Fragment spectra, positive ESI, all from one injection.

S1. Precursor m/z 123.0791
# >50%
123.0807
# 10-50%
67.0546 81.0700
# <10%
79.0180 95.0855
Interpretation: Ion formula C8H11O+; adduct and structure open. Observed at 17.9 min.
Fragment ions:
123.0807: C8H11O+ precursor
95.0855: C7H11+ loss of CO
81.0700: C6H9+ loss of C2H2O
79.0180: C5H3O+ loss of C3H8
67.0546: C5H7+ loss of C3H4O

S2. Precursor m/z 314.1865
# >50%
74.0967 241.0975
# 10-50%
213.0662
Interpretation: C18H24N3O2+; most likely C18H23N3O2 as [M+H]+. No structure assigned. Observed at 8.2 min.
Fragment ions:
241.0975: C14H13N2O2+ loss of C4H11N
213.0662: C12H9N2O2+
74.0967: C4H12N+

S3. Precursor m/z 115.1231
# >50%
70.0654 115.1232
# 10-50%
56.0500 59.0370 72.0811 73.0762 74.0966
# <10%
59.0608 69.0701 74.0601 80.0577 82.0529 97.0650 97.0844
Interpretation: Ion formula C6H15N2+; adduct and structure open. Class: Organonitrogen compounds. Observed at 20.0 min.
Fragment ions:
115.1232: C6H15N2+ precursor
74.0966: C4H12N+ loss of C2H3N
73.0762: C3H9N2+ loss of C3H6
72.0811: C4H10N+ loss of C2H5N
70.0654: C4H8N+ loss of C2H7N
69.0701: C5H9+ loss of CH6N2
59.0608: C2H7N2+ loss of C4H8
56.0500: C3H6N+ loss of C3H9N

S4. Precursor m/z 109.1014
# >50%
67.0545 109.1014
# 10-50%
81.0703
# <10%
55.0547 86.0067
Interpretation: Ion formula C8H13+; adduct and structure open. Observed at 15.0 min.
Fragment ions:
109.1014: C8H13+ precursor
81.0703: C6H9+ loss of C2H4
67.0545: C5H7+ loss of C3H6
55.0547: C4H7+ loss of C4H6

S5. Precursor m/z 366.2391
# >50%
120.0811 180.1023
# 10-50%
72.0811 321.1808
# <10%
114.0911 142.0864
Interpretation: C19H32N3O4+; most likely C19H31N3O4 as [M+H]+. No structure assigned. Observed at 16.2 min.
Fragment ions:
321.1808: C17H25N2O4+ loss of C2H7N
180.1023: C10H14NO2+
120.0811: C8H10N+
72.0811: C4H10N+

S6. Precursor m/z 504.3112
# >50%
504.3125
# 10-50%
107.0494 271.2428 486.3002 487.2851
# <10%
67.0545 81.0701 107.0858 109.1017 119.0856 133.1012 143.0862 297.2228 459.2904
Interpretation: Ion formula C32H42NO4+; adduct and structure open. Observed at 18.8 min.
Fragment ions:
504.3125: C32H42NO4+ precursor
487.2851: C32H39O4+ loss of NH3
486.3002: C32H40NO3+ loss of H2O
459.2904: C31H39O3+ loss of CH3NO
297.2228: C21H29O+
271.2428: C20H31+
143.0862: C11H11+
133.1012: C10H13+
119.0856: C9H11+
109.1017: C8H13+
107.0858: C8H11+
107.0494: C7H7O+
81.0701: C6H9+
67.0545: C5H7+

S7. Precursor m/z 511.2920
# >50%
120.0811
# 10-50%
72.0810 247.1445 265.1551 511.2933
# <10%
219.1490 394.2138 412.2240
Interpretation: C28H39N4O5+; most likely C28H38N4O5 as [M+H]+. No structure assigned. Class: Polypeptides. Observed at 15.9 min.
Candidates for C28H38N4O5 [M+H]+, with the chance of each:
CC(C)C(N)C(=O)NC(Cc1ccccc1)C(=O)NC(Cc1ccccc1)C(=O)NC(C(=O)O)C(C)C (in silico), p=20%
Bilaid A, CC(C)C(NC(=O)C(N)Cc1ccccc1)C(=O)NC(C(=O)NC(Cc1ccccc1)C(=O)O)C(C)C, p=5%
not listed, p=75%
Fragment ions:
511.2933: C28H39N4O5+ precursor
412.2240: C23H30N3O4+ loss of C5H9NO
265.1551: C14H21N2O3+
247.1445: C14H19N2O2+
219.1490: C13H19N2O+
120.0811: C8H10N+
72.0810: C4H10N+

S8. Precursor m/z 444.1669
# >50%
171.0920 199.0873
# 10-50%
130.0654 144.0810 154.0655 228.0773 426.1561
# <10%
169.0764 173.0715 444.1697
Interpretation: BRD-K35234321-001-01-9, C24H21N5O4, [M+H]+, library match (level 2). SMILES CC1C(=O)N2c3ccccc3C3(O)CC4C(=O)NC(C)(c5nc6ccccc6c(=O)n54)N1C23. Class: Diazanaphthalenes. Observed at 16.5 min.
Fragment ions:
444.1697: C24H22N5O4+ precursor
426.1561: C24H20N5O3+ loss of H2O
228.0773: C12H10N3O2+
199.0873: C12H11N2O+
173.0715: C10H9N2O+
171.0920: C11H11N2+
169.0764: C11H9N2+
154.0655: C11H8N+
144.0810: C10H10N+
130.0654: C9H8N+

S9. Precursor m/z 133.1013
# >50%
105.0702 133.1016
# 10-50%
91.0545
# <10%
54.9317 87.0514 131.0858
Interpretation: Ion formula C10H13+; adduct and structure open. May be an in-source fragment. Observed at 13.3 min.
Fragment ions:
133.1016: C10H13+ precursor
105.0702: C8H9+ loss of C2H4
91.0545: C7H7+ loss of C3H6

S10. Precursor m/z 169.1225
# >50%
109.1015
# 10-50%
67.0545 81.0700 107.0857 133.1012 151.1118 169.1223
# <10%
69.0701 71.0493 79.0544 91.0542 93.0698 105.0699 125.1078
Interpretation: Ion formula C10H17O2+; adduct and structure open. Class: Lactones. Observed at 13.3 min.
Fragment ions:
169.1223: C10H17O2+ precursor
151.1118: C10H15O+ loss of H2O
133.1012: C10H13+ loss of 2 H2O
109.1015: C8H13+ loss of C2H4O2
107.0857: C8H11+ loss of C2H6O2
105.0699: C8H9+ loss of C2H8O2
93.0698: C7H9+ loss of C3H8O2
91.0542: C7H7+ loss of C3H10O2
81.0700: C6H9+ loss of C4H8O2
79.0544: C6H7+ loss of C4H10O2
71.0493: C4H7O+ loss of C6H10O
69.0701: C5H9+
67.0545: C5H7+

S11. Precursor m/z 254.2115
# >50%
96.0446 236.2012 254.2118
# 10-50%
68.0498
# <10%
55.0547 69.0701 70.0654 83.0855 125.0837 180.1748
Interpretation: Ion formula C15H28NO2+; adduct and structure open. Observed at 17.8 min.
Fragment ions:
254.2118: C15H28NO2+ precursor
236.2012: C15H26NO+ loss of H2O
96.0446: C5H6NO+
83.0855: C6H11+
70.0654: C4H8N+
69.0701: C5H9+
68.0498: C4H6N+
55.0547: C4H7+

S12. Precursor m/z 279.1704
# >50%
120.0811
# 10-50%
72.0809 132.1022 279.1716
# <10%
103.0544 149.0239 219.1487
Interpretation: C15H23N2O3+; most likely C15H22N2O3 as [M+H]+. No structure assigned. Class: Carboxylic acids and derivatives. Observed at 14.2 min.
Fragment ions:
279.1716: C15H23N2O3+ precursor
149.0239: C8H5O3+
132.1022: C6H14NO2+
120.0811: C8H10N+
103.0544: C8H7+
72.0809: C4H10N+

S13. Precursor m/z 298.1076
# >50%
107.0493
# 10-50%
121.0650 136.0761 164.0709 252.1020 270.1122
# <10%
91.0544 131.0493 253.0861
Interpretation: Ion formula C17H16NO4+; adduct and structure open. Observed at 13.8 min.
Fragment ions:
270.1122: C16H16NO3+ loss of CO
253.0861: C16H13O3+ loss of CH3NO
252.1020: C16H14NO2+ loss of CH2O2
164.0709: C9H10NO2+
136.0761: C8H10NO+
131.0493: C9H7O+
121.0650: C8H9O+
107.0493: C7H7O+
91.0544: C7H7+

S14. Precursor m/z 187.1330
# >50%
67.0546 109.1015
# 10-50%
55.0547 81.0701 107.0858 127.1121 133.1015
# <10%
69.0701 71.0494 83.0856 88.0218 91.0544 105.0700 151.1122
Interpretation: Level 3: related to the [M+H]+ ion of 3-hydroxy-8-undecenoic acid, CCC=CCCCCC(O)CC(=O)O, with -CH2 (-14.0157 Da). So [M+H]+ of C10H18O3. Probably one CH2 fewer (demethylated form or lower homolog); the site is not known. The formula is firmer than the structure. Observed at 15.0 min.
Fragment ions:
151.1122: C10H15O+ loss of 2 H2O
133.1015: C10H13+ loss of 3 H2O
127.1121: C8H15O+ loss of C2H4O2
109.1015: C8H13+ loss of C2H6O3
107.0858: C8H11+ loss of C2H8O3
105.0700: C8H9+ loss of C2H10O3
91.0544: C7H7+ loss of C3H12O3
83.0856: C6H11+
81.0701: C6H9+
71.0494: C4H7O+
69.0701: C5H9+
67.0546: C5H7+
55.0547: C4H7+

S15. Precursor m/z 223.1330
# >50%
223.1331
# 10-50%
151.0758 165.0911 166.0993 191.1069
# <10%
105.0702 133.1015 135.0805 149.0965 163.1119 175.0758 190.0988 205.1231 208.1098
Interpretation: Ion formula C13H19O3+; adduct and structure open. Observed at 17.8 min.
Fragment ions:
223.1331: C13H19O3+ precursor
208.1098: C12H16O3+•
205.1231: C13H17O2+ loss of H2O
191.1069: C12H15O2+ loss of CH4O
190.0988: C12H14O2+•
175.0758: C11H11O2+ loss of C2H8O
166.0993: C10H14O2+•
165.0911: C10H13O2+ loss of C3H6O
163.1119: C11H15O+ loss of C2H4O2
151.0758: C9H11O2+ loss of C4H8O
149.0965: C10H13O+ loss of C3H6O2
135.0805: C9H11O+ loss of C4H8O2
133.1015: C10H13+ loss of C3H6O3
105.0702: C8H9+

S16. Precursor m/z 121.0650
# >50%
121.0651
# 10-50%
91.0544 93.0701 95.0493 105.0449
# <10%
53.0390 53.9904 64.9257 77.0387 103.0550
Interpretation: Ion formula C8H9O+; adduct and structure open. Class: Benzene and substituted derivatives. Observed at 16.3 min.
Fragment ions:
121.0651: C8H9O+ precursor
103.0550: C8H7+ loss of H2O
95.0493: C6H7O+ loss of C2H2
93.0701: C7H9+ loss of CO
91.0544: C7H7+ loss of CH2O
77.0387: C6H5+ loss of C2H4O
53.0390: C4H5+ loss of C4H4O

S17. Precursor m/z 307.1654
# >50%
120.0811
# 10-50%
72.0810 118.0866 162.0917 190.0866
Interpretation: C16H23N2O4+; most likely C16H22N2O4 as [M+H]+. No structure assigned. Class: Carboxylic acids and derivatives. Observed at 15.7 min.
Candidates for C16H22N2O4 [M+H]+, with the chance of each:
acetyl-phenylalanylvaline, CC(=O)NC(Cc1ccccc1)C(=O)NC(C(=O)O)C(C)C, p=30%
not listed, p=70%
Fragment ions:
190.0866: C11H12NO2+
162.0917: C10H12NO+
120.0811: C8H10N+
118.0866: C5H12NO2+
72.0810: C4H10N+

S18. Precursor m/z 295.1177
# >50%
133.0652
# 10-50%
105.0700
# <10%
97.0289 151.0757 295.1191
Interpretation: Ion formula C15H19O6+; adduct and structure open. Observed at 17.4 min.
Fragment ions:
295.1191: C15H19O6+ precursor
151.0757: C9H11O2+
133.0652: C9H9O+
105.0700: C8H9+
97.0289: C5H5O2+

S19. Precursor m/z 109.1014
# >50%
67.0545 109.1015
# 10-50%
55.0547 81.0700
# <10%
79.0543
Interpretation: Ion formula C8H13+; adduct and structure open. Observed at 13.3 min.
Fragment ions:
109.1015: C8H13+ precursor
81.0700: C6H9+ loss of C2H4
67.0545: C5H7+ loss of C3H6
55.0547: C4H7+ loss of C4H6

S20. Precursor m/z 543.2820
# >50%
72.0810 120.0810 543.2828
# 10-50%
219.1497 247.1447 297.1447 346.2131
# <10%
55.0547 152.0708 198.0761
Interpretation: C28H39N4O7+; most likely C28H38N4O7 as [M+H]+. No structure assigned. Class: Carboxylic acids and derivatives. Observed at 15.3 min.
Candidates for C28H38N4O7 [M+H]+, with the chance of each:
CC(C)C(NC(=O)C(N)Cc1ccccc1)C(=O)NC(C(=O)NC(Cc1ccc(O)c(O)c1)C(=O)O)C(C)C (in silico), p=11%
not listed, p=89%
Fragment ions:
543.2828: C28H39N4O7+ precursor
346.2131: C19H28N3O3+
297.1447: C14H21N2O5+
247.1447: C14H19N2O2+
219.1497: C13H19N2O+
152.0708: C8H10NO2+
120.0810: C8H10N+
72.0810: C4H10N+

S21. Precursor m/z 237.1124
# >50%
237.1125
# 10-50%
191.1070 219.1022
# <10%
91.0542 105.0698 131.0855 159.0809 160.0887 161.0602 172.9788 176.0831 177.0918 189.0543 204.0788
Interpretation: C13H17O4+; most likely C13H16O4 as [M+H]+. No structure assigned. Observed at 16.5 min.
Fragment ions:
237.1125: C13H17O4+ precursor
219.1022: C13H15O3+ loss of H2O
191.1070: C12H15O2+ loss of CH2O2
189.0543: C11H9O3+ loss of C2H8O
177.0918: C11H13O2+ loss of C2H4O2
176.0831: C11H12O2+•
161.0602: C10H9O2+ loss of C3H8O2
160.0887: C11H12O+•
105.0698: C8H9+
91.0542: C7H7+

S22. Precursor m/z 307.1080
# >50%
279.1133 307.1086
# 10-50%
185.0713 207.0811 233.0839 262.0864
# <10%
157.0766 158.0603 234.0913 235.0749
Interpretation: C18H15N2O3+; most likely C18H14N2O3 as [M+H]+. No structure assigned. Observed at 16.0 min.
Candidates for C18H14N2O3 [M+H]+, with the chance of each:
N#CC(=Cc1ccc(O)cc1)C(=Cc1ccc(O)cc1)NC=O (in silico), p=17%
[C-]#[N+]C(=Cc1ccc(O)cc1)C(=Cc1ccc(O)cc1)NC=O (in silico), p=5%
not listed, p=78%
Fragment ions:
307.1086: C18H15N2O3+ precursor
279.1133: C17H15N2O2+ loss of CO
262.0864: C17H12NO2+ loss of CH3NO
234.0913: C16H12NO+ loss of C2H3NO2
233.0839: C16H11NO+•
207.0811: C15H11O+
185.0713: C11H9N2O+

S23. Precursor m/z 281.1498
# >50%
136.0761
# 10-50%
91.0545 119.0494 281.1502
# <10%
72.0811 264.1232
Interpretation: Tyrosyl-Valine, C14H20N2O4, [M+H]+, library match (level 2). SMILES CC(C)C(NC(=O)C(N)Cc1ccc(O)cc1)C(=O)O. Belongs to Organic acids and derivatives > Carboxylic acids and derivatives. Observed at 6.6 min.
Fragment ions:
281.1502: C14H21N2O4+ precursor
264.1232: C14H18NO4+ loss of NH3
136.0761: C8H10NO+ tyrosine immonium
119.0494: C8H7O+
91.0545: C7H7+ benzyl/tropylium
72.0811: C4H10N+ valine immonium

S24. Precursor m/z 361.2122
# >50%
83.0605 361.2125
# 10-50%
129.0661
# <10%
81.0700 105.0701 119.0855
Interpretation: Ion formula C20H29N2O4+; adduct and structure open. Observed at 14.1 min.
Fragment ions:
361.2125: C20H29N2O4+ precursor
129.0661: C5H9N2O2+
119.0855: C9H11+
105.0701: C8H9+
83.0605: C4H7N2+

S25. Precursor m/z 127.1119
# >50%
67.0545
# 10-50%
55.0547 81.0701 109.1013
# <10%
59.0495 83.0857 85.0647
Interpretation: Ion formula C8H15O+; adduct and structure open. Observed at 13.3 min.
Fragment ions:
109.1013: C8H13+ loss of H2O
83.0857: C6H11+ loss of C2H4O
81.0701: C6H9+ loss of C2H6O
67.0545: C5H7+ loss of C3H8O
59.0495: C3H7O+ loss of C5H8
55.0547: C4H7+ loss of C4H8O

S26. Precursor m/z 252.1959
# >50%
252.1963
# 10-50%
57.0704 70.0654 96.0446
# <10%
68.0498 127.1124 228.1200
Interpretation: Ion formula C15H26NO2+; adduct and structure open. Observed at 17.9 min.
Fragment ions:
252.1963: C15H26NO2+ precursor
127.1124: C8H15O+
96.0446: C5H6NO+
70.0654: C4H8N+
68.0498: C4H6N+
57.0704: C4H9+

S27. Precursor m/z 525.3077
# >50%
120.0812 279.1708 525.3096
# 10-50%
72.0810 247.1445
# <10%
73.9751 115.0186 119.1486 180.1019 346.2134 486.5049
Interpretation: C29H41N4O5+; most likely C29H40N4O5 as [M+H]+. No structure assigned. Class: Polypeptides. Observed at 16.0 min.
Candidates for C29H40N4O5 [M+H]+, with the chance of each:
COC(=O)C(Cc1ccccc1)NC(=O)C(NC(=O)C(NC(=O)C(N)Cc1ccccc1)C(C)C)C(C)C (in silico), p=20%
not listed, p=80%
Fragment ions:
525.3096: C29H41N4O5+ precursor
346.2134: C19H28N3O3+
279.1708: C15H23N2O3+
247.1445: C14H19N2O2+
180.1019: C10H14NO2+
120.0812: C8H10N+
72.0810: C4H10N+

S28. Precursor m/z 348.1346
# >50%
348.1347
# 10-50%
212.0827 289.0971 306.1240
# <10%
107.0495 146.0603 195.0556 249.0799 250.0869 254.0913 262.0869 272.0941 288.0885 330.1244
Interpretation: Ion formula C20H18N3O3+; adduct and structure open. Observed at 17.0 min.
Fragment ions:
348.1347: C20H18N3O3+ precursor
330.1244: C20H16N3O2+ loss of H2O
306.1240: C18H16N3O2+ loss of C2H2O
289.0971: C18H13N2O2+ loss of C2H5NO
272.0941: C18H12N2O+•
262.0869: C17H12NO2+ loss of C3H6N2O
250.0869: C16H12NO2+ loss of C4H6N2O
249.0799: C16H11NO2+•
212.0827: C12H10N3O+
195.0556: C12H7N2O+
146.0603: C9H8NO+
107.0495: C7H7O+

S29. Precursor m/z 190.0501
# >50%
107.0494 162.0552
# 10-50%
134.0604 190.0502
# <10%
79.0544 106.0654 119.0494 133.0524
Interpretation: Ion formula C10H8NO3+; adduct and structure open. Observed at 6.0 min.
Fragment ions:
190.0502: C10H8NO3+ precursor
162.0552: C9H8NO2+ loss of CO
134.0604: C8H8NO+ loss of C2O2
107.0494: C7H7O+ loss of C3HNO2
106.0654: C7H8N+ loss of C3O3

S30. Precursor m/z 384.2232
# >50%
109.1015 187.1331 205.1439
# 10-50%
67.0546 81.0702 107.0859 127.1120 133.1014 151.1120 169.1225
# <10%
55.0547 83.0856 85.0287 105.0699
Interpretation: C16H34NO9+; most likely C16H30O9 as [M+NH4]+. No structure assigned. Class: Fatty Acyls. Observed at 13.3 min.
Fragment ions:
205.1439: C10H21O4+
187.1331: C10H19O3+
169.1225: C10H17O2+
151.1120: C10H15O+
133.1014: C10H13+
127.1120: C8H15O+
109.1015: C8H13+
107.0859: C8H11+
105.0699: C8H9+
85.0287: C4H5O2+
83.0856: C6H11+
81.0702: C6H9+
67.0546: C5H7+
55.0547: C4H7+

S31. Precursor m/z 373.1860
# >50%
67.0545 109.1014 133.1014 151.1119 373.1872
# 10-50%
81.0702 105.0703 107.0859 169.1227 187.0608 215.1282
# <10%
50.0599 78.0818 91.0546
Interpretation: Ion formula probably C18H29O8+. Observed at 14.6 min.
Fragment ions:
373.1872: C18H29O8+ precursor
215.1282: C11H19O4+
187.0608: C8H11O5+
169.1227: C10H17O2+
151.1119: C10H15O+
133.1014: C10H13+
109.1014: C8H13+
107.0859: C8H11+
105.0703: C8H9+
91.0546: C7H7+
81.0702: C6H9+
67.0545: C5H7+

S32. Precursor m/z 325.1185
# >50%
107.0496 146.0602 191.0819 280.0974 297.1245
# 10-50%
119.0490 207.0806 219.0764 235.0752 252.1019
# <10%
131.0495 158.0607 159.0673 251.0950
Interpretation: C18H17N2O4+; most likely C18H16N2O4 as [M+H]+. No structure assigned. Observed at 12.4 min.
Candidates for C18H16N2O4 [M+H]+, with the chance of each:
O=CNC(=Cc1ccc(O)cc1)C(=Cc1ccc(O)cc1)NC=O, p=45%
mycocyclosin, O=C1NC2Cc3ccc(O)c(c3)-c3cc(ccc3O)CC1NC2=O, p=6%
Pyrenochaetamide A, O=CNC=Cc1ccc(O)c(-c2cc(C=CNC=O)ccc2O)c1, p=4%
O=CNC(=Cc1ccc(O)cc1)C(=Cc1cccc(O)c1)NC=O, p=3%
not listed, p=42%
Fragment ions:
297.1245: C17H17N2O3+ loss of CO
280.0974: C17H14NO3+ loss of CH3NO
252.1019: C16H14NO2+ loss of C2H3NO2
235.0752: C16H11O2+ loss of C2H6N2O2
219.0764: C11H11N2O3+
207.0806: C15H11O+
191.0819: C10H11N2O2+
158.0607: C10H8NO+
146.0602: C9H8NO+
131.0495: C9H7O+
119.0490: C8H7O+
107.0496: C7H7O+

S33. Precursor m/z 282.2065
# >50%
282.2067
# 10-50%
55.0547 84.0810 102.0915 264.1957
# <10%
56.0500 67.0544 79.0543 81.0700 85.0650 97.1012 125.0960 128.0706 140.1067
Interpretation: C16H28NO3+; most likely C16H27NO3 as [M+H]+. No structure assigned. Class: Pyrrolidines. Observed at 16.9 min.
Candidates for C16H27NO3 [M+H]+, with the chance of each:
CC=CCCCCC(=O)C(C)C(=O)N1CCCC1CO, p=50%
not listed, p=50%
Fragment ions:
282.2067: C16H28NO3+ precursor
264.1957: C16H26NO2+ loss of H2O
140.1067: C8H14NO+
128.0706: C6H10NO2+
125.0960: C8H13O+
102.0915: C5H12NO+
97.1012: C7H13+
85.0650: C5H9O+
84.0810: C5H10N+
81.0700: C6H9+
79.0543: C6H7+
67.0544: C5H7+
56.0500: C3H6N+
55.0547: C4H7+

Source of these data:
Organism: Camellia sinensis
Instrument: Thermo Q-Exactive Focus
Material: dark tea leaves
Data set: 20211130 LC-MS dataFiles ChineseDarkTeas Fungi
Keywords: Chinese dark teas, fungi
Accession: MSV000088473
